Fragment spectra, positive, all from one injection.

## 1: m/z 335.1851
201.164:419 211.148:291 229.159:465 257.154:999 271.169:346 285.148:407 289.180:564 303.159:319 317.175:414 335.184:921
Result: Ion formula C19H27O5+; adduct and structure open. Retention 8.9 min.
Peak assignments: 335.184 = C19H27O5+ (precursor); 317.175 = C19H25O4+ (loss of H2O); 303.159 = C18H23O4+ (loss of CH4O); 289.180 = C18H25O3+ (loss of CH2O2); 285.148 = C18H21O3+ (loss of CH6O2); 271.169 = C18H23O2+ (loss of CH2O2 + H2O); 257.154 = C17H21O2+ (loss of C2H6O3); 229.159 = C16H21O+; 211.148 = C16H19+; 201.164 = C15H21+

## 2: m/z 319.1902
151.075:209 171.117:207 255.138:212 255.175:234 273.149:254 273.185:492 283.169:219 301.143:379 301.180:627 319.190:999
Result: Ion formula C19H27O4+; adduct and structure open. Retention 8.9 min.
Peak assignments: 319.190 = C19H27O4+ (precursor); 301.180 = C19H25O3+ (loss of H2O); 283.169 = C19H23O2+ (loss of 2 H2O); 273.185 = C18H25O2+ (loss of CH2O2); 273.149 = C17H21O3+ (loss of C2H6O); 255.175 = C18H23O+ (loss of CH2O2 + H2O); 255.138 = C17H19O2+ (loss of C2H8O2); 171.117 = C13H15+; 151.075 = C9H11O2+

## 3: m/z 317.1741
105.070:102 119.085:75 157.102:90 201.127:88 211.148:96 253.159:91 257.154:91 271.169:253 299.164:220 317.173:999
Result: Ion formula C19H25O4+; adduct and structure open. Retention 8.9 min.
Peak assignments: 317.173 = C19H25O4+ (precursor); 299.164 = C19H23O3+ (loss of H2O); 271.169 = C18H23O2+ (loss of CH2O2); 257.154 = C17H21O2+ (loss of C2H4O2); 253.159 = C18H21O+ (loss of CH2O2 + H2O); 211.148 = C16H19+; 201.127 = C14H17O+; 157.102 = C12H13+; 119.085 = C9H11+; 105.070 = C8H9+

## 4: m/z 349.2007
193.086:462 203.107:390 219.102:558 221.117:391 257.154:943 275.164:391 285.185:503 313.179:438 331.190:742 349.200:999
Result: Ion formula C20H29O5+; adduct and structure open. Retention 8.9 min.
Peak assignments: 349.200 = C20H29O5+ (precursor); 331.190 = C20H27O4+ (loss of H2O); 313.179 = C20H25O3+ (loss of 2 H2O); 285.185 = C19H25O2+ (loss of CH2O2 + H2O); 275.164 = C17H23O3+ (loss of C3H6O2); 257.154 = C17H21O2+ (loss of C3H8O3); 221.117 = C13H17O3+; 219.102 = C13H15O3+; 203.107 = C13H15O2+; 193.086 = C11H13O3+

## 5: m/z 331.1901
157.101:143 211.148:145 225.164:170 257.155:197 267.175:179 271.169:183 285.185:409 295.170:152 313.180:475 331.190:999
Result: Ion formula C20H27O4+; adduct and structure open. Retention 8.9 min.
Peak assignments: 331.190 = C20H27O4+ (precursor); 313.180 = C20H25O3+ (loss of H2O); 295.170 = C20H23O2+ (loss of 2 H2O); 285.185 = C19H25O2+ (loss of CH2O2); 271.169 = C18H23O2+ (loss of C2H4O2); 267.175 = C19H23O+ (loss of CH2O2 + H2O); 257.155 = C17H21O2+ (loss of C3H6O2); 225.164 = C17H21+; 211.148 = C16H19+; 157.101 = C12H13+

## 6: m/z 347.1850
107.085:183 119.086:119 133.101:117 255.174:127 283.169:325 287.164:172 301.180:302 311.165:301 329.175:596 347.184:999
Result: Ion formula C20H27O5+; adduct and structure open. Retention 8.9 min.
Peak assignments: 347.184 = C20H27O5+ (precursor); 329.175 = C20H25O4+ (loss of H2O); 311.165 = C20H23O3+ (loss of 2 H2O); 301.180 = C19H25O3+ (loss of CH2O2); 287.164 = C18H23O3+ (loss of C2H4O2); 283.169 = C19H23O2+ (loss of CH2O2 + H2O); 255.174 = C18H23O+ (loss of C2H4O4); 133.101 = C10H13+; 119.086 = C9H11+; 107.085 = C8H11+

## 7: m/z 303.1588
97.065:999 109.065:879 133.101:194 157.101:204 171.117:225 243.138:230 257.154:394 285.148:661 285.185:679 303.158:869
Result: Ion formula C18H23O4+; adduct and structure open. Retention 9.0 min.
Peak assignments: 303.158 = C18H23O4+ (precursor); 285.148 = C18H21O3+ (loss of H2O); 257.154 = C17H21O2+ (loss of CH2O2); 243.138 = C16H19O2+ (loss of C2H4O2); 171.117 = C13H15+; 157.101 = C12H13+; 133.101 = C10H13+; 109.065 = C7H9O+; 97.065 = C6H9O+

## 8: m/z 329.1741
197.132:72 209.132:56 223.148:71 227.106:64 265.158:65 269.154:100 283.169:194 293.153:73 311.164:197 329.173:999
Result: Ion formula C20H25O4+; adduct and structure open. Retention 9.0 min.
Peak assignments: 329.173 = C20H25O4+ (precursor); 311.164 = C20H23O3+ (loss of H2O); 293.153 = C20H21O2+ (loss of 2 H2O); 283.169 = C19H23O2+ (loss of CH2O2); 269.154 = C18H21O2+ (loss of C2H4O2); 265.158 = C19H21O+ (loss of CH2O2 + H2O); 227.106 = C15H15O2+; 223.148 = C17H19+; 209.132 = C16H17+; 197.132 = C15H17+

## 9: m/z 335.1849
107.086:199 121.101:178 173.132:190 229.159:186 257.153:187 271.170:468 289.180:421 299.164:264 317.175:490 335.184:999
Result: Ion formula C19H27O5+; adduct and structure open. Retention 9.0 min.
Peak assignments: 335.184 = C19H27O5+ (precursor); 317.175 = C19H25O4+ (loss of H2O); 299.164 = C19H23O3+ (loss of 2 H2O); 289.180 = C18H25O3+ (loss of CH2O2); 271.170 = C18H23O2+ (loss of CH2O2 + H2O); 257.153 = C17H21O2+ (loss of C2H6O3); 229.159 = C16H21O+; 173.132 = C13H17+; 121.101 = C9H13+; 107.086 = C8H11+

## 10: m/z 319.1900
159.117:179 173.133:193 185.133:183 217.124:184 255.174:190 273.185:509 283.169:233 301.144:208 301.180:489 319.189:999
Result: Ion formula C19H27O4+; adduct and structure open. Retention 9.0 min.
Peak assignments: 319.189 = C19H27O4+ (precursor); 301.180 = C19H25O3+ (loss of H2O); 283.169 = C19H23O2+ (loss of 2 H2O); 273.185 = C18H25O2+ (loss of CH2O2); 255.174 = C18H23O+ (loss of CH2O2 + H2O); 185.133 = C14H17+; 173.133 = C13H17+; 159.117 = C12H15+

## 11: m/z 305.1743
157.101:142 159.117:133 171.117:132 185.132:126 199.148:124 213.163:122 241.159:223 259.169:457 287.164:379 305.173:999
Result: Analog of parthenolide (C=C1C(=O)OC2C1CCC(C)=CCCC1(C)OC21); mass difference +56.0262, +C3H4O. So [M+H]+ of C18H24O4. The formula is firmer than the structure. Retention 9.0 min.
Peak assignments: 305.173 = C18H25O4+ (precursor); 287.164 = C18H23O3+ (loss of H2O); 259.169 = C17H23O2+ (loss of CH2O2); 241.159 = C17H21O+ (loss of CH2O2 + H2O); 185.132 = C14H17+; 171.117 = C13H15+; 159.117 = C12H15+; 157.101 = C12H13+

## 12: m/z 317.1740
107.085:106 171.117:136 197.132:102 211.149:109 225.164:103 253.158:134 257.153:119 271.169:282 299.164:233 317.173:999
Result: Ion formula C19H25O4+; adduct and structure open. Retention 9.0 min.
Peak assignments: 317.173 = C19H25O4+ (precursor); 299.164 = C19H23O3+ (loss of H2O); 271.169 = C18H23O2+ (loss of CH2O2); 257.153 = C17H21O2+ (loss of C2H4O2); 253.158 = C18H21O+ (loss of CH2O2 + H2O); 225.164 = C17H21+ (loss of C2H4O4); 211.149 = C16H19+; 197.132 = C15H17+; 171.117 = C13H15+; 107.085 = C8H11+

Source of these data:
Source given for the study: environmental samples
MS platform: Q Exactive
Extract: solid phase extraction (PPL), methanol
Material: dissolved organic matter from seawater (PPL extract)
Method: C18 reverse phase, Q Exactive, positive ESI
Setting: oxycline
Dataset: Lab ETNP 2017 and 2018
